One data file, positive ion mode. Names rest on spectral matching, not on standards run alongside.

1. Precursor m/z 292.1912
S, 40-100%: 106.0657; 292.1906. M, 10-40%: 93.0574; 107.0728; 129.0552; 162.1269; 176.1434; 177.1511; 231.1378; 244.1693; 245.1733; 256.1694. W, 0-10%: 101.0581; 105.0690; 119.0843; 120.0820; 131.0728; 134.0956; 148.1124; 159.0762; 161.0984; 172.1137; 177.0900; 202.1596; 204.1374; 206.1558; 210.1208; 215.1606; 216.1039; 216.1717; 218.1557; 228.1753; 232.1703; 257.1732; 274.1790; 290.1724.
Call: Ion C17H26NO3+, likely [M+H]+ of C17H25NO3; structure open. Estimated probability 0.84. Elutes at 2.8 min.
Peak formulas, by exact mass: 93.0574 = C6H7N+•; 105.0690 = C8H9+; 106.0657 = C7H8N+; 107.0728 = C7H9N+•; 119.0843 = C9H11+; 129.0552 = C6H9O3+; 131.0728 = C9H9N+•; 134.0956 = C9H12N+; 148.1124 = C10H14N+; 162.1269 = C11H16N+; 176.1434 = C12H18N+; 177.0900 = C11H13O2+; 177.1511 = C12H19N+•; 202.1596 = C14H20N+ (loss of C3H6O3); 204.1374 = C13H18NO+ (loss of C4H8O2); 228.1753 = C16H22N+ (loss of CH2O2 + H2O); 231.1378 = C15H19O2+ (loss of C2H7NO); 232.1703 = C15H22NO+ (loss of C2H4O2); 244.1693 = C16H22NO+ (loss of CH4O2); 256.1694 = C17H22NO+ (loss of 2 H2O); 274.1790 = C17H24NO2+ (loss of H2O); 292.1906 = precursor

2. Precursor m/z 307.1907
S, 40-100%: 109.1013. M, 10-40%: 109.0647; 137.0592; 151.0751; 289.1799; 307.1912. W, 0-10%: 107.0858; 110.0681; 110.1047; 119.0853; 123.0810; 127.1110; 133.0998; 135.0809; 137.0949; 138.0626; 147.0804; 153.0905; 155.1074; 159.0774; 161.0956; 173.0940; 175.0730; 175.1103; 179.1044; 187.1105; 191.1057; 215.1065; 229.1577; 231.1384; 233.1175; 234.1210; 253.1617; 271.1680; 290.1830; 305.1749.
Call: Composition C18H27O4+; not identified further. Estimated probability 0.99. Elutes at 3.0 min.
Peak formulas, by exact mass: 109.0647 = C7H9O+; 109.1013 = C8H13+; 127.1110 = C8H15O+; 137.0592 = C8H9O2+; 137.0949 = C9H13O+; 151.0751 = C9H11O2+; 233.1175 = C14H17O3+ (loss of C4H10O); 271.1680 = C18H23O2+ (loss of 2 H2O); 289.1799 = C18H25O3+ (loss of H2O); 307.1912 = precursor

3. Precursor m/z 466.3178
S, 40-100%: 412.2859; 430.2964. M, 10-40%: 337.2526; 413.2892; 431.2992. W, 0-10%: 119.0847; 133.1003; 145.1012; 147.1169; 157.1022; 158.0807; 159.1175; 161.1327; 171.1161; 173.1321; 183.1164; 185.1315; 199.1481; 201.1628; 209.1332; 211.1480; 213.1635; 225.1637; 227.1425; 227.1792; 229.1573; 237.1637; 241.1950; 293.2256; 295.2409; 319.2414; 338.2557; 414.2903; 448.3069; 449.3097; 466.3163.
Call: Level 2: glycocholic acid | C26H43NO6 | [M+H]+ | CC(CCC(O)=NCC(=O)O)C1CCC2C3C(O)CC4CC(O)CCC4(C)C3CC(O)C12C. Elutes at 3.0 min.
Peak formulas, by exact mass: 157.1022 = C12H13+; 158.0807 = C7H12NO3+; 159.1175 = C12H15+; 171.1161 = C13H15+; 173.1321 = C13H17+; 183.1164 = C14H15+; 185.1315 = C14H17+; 199.1481 = C15H19+; 201.1628 = C15H21+; 209.1332 = C16H17+; 211.1480 = C16H19+; 213.1635 = C16H21+; 225.1637 = C17H21+; 227.1425 = C16H19O+; 227.1792 = C17H23+; 229.1573 = C16H21O+; 241.1950 = C18H25+; 319.2414 = C24H31+; 337.2526 = C24H33O+; 412.2859 = C26H38NO3+ (loss of 3 H2O); 430.2964 = C26H40NO4+ (loss of 2 H2O); 448.3069 = C26H42NO5+ (loss of H2O); 466.3163 = precursor

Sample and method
Organism or sample type: Cyanobacteria
Instrument: maXis
Study: Cyanobacteria Plate 32 33 34
